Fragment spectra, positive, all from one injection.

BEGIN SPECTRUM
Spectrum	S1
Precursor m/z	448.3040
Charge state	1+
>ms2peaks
> [159.116]=34 = C12H15+
> [161.129]=16
> [173.130]=16 = C13H17+
> [185.132]=13 = C14H17+
> [199.148]=27 = C15H19+
> [211.148]=34 = C16H19+
> [213.164]=19 = C16H21+
> [227.140]=13 = C16H19O+
> [229.159]=15 = C16H21O+
> [237.164]=24 = C18H21+
> [255.173]=20 = C18H23O+ (loss of C8H19NO4)
> [319.238]=55 = C24H31+ (loss of C2H11NO5)
> [337.252]=100 = C24H33O+ (loss of C2H9NO4)
> [338.256]=30
> [355.263]=52 = C24H35O2+ (loss of C2H7NO3)
> [412.282]=17 = C26H38NO3+ (loss of 2 H2O)
> [418.180]=47
> [430.294]=14 = C26H40NO4+ (loss of H2O)
END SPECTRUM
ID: The ion is C26H42NO5+. Likely class: Steroids and steroid derivatives. Estimated probability 1.00. RT 7.4 min.

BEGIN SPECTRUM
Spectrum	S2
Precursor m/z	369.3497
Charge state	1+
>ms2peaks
> [95.083]=50
> [105.070]=42 = C8H9+
> [107.085]=63 = C8H11+
> [121.098]=50
> [123.116]=39 = C9H15+
> [135.113]=46
> [147.117]=74 = C11H15+
> [149.131]=70 = C11H17+
> [161.131]=80 = C12H17+
> [163.146]=40
> [175.149]=61 = C13H19+ (loss of C14H26)
> [189.163]=90 = C14H21+ (loss of C13H24)
> [201.161]=40 = C15H21+ (loss of C12H24)
> [203.177]=81 = C15H23+ (loss of C12H22)
> [215.178]=100 = C16H23+ (loss of C11H22)
> [216.178]=48
> [229.193]=50 = C17H25+ (loss of C10H20)
> [369.348]=99 = C27H45+ (precursor)
END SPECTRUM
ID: The ion is C27H45+. Estimated probability 0.99. RT 7.3 min.

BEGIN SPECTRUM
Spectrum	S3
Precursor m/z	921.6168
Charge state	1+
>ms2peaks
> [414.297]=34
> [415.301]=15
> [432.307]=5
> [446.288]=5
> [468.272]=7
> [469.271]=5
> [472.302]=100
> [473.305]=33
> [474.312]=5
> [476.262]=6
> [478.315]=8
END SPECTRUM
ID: The ion is C52H86N2NaO10+. Estimated probability 0.99. RT 4.6 min.

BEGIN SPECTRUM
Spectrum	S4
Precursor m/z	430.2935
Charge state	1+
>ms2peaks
> [123.080]=7 = C8H11O+
> [133.097]=6
> [147.114]=12
> [151.074]=100 = C9H11O2+
> [152.079]=11
> [159.114]=12
> [161.129]=12
> [165.090]=17 = C10H13O2+
> [175.150]=8
> [185.134]=6
> [199.146]=5 = C15H19+
> [215.179]=6 = C16H23+
> [227.150]=6
> [229.155]=6 = C16H21O+
> [319.242]=10 = C24H31+ (loss of C2H9NO4)
> [337.252]=20 = C24H33O+ (loss of C2H7NO3)
> [339.263]=8
> [355.261]=9 = C24H35O2+ (loss of C2H5NO2)
END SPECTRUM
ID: The ion is C26H40NO4+. Estimated probability 0.91. RT 6.0 min.

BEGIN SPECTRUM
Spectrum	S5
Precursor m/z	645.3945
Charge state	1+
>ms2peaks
> [165.090]=4 = C10H13O2+
> [199.020]=11 = C6H8NaO6+
> [469.363]=100 = C29H50NaO3+ (loss of C6H8O6)
> [470.366]=30
> [471.368]=5
> [645.395]=11 = C35H58NaO9+ (precursor)
END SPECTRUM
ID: Ion C35H58NaO9+, likely [M+Na]+ of C35H58O9; structure open. Estimated probability 0.98. RT 6.7 min.

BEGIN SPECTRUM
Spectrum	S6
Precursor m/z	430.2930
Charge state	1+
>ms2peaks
> [133.099]=15 = C10H13+
> [145.100]=19 = C11H13+
> [147.116]=20 = C11H15+
> [159.115]=52 = C12H15+
> [161.132]=32 = C12H17+
> [173.134]=17
> [175.149]=15
> [199.147]=25 = C15H19+
> [201.159]=16
> [211.148]=18 = C16H19+
> [213.163]=31 = C16H21+
> [227.181]=22
> [229.158]=18 = C16H21O+
> [241.158]=14 = C17H21O+ (loss of C9H19NO3)
> [319.240]=53 = C24H31+ (loss of C2H9NO4)
> [337.250]=100 = C24H33O+ (loss of C2H7NO3)
> [338.256]=28
> [355.261]=47 = C24H35O2+ (loss of C2H5NO2)
END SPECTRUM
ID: The ion is C26H40NO4+. Estimated probability 0.99. RT 4.9 min.

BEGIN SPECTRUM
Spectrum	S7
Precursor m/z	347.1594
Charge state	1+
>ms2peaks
> [198.084]=4
> [210.096]=7
> [212.091]=4 = C10H14NO4+ (loss of C8H9NO)
> [213.102]=23 = C13H13N2O+ (loss of C5H10O4)
> [225.070]=6
> [226.073]=35
> [227.071]=4
> [227.120]=10
> [229.096]=15 = C13H13N2O2+ (loss of C5H10O3)
> [240.089]=21
> [241.097]=100 = C14H13N2O2+ (loss of C4H10O3)
> [242.101]=16
> [255.113]=31 = C15H15N2O2+ (loss of C3H8O3)
> [256.117]=7
> [283.108]=45 = C16H15N2O3+ (loss of C2H8O2)
> [284.111]=7
END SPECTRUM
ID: Ion C18H23N2O5+, likely [M+H]+ of C18H22N2O5; structure open. Estimated probability 0.94. RT 4.2 min.

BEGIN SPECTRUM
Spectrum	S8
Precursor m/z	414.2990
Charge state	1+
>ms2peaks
> [107.082]=74
> [119.086]=85 = C9H11+
> [133.099]=59 = C10H13+
> [135.115]=63 = C10H15+
> [145.101]=100 = C11H13+
> [147.116]=70 = C11H15+
> [149.130]=66
> [159.114]=65
> [161.133]=78 = C12H17+
> [185.129]=59
> [187.147]=60 = C14H19+
> [201.162]=76 = C15H21+
> [211.148]=51 = C16H19+
> [213.164]=60 = C16H21+
> [215.181]=59
> [255.210]=74 = C19H27+ (loss of C7H13NO3)
> [321.262]=67
> [339.266]=55 = C24H35O+ (loss of C2H5NO2)
END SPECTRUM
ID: The ion is C26H40NO3+. Likely class: Steroids and steroid derivatives. Estimated probability 1.00. RT 5.8 min.

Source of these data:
Source given for the study: animalia
MS platform: maXis
Preparation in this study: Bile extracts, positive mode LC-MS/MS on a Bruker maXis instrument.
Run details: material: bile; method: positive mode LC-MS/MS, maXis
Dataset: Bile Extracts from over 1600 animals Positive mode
Tags: Bile Acids, Animals, Bile Salts
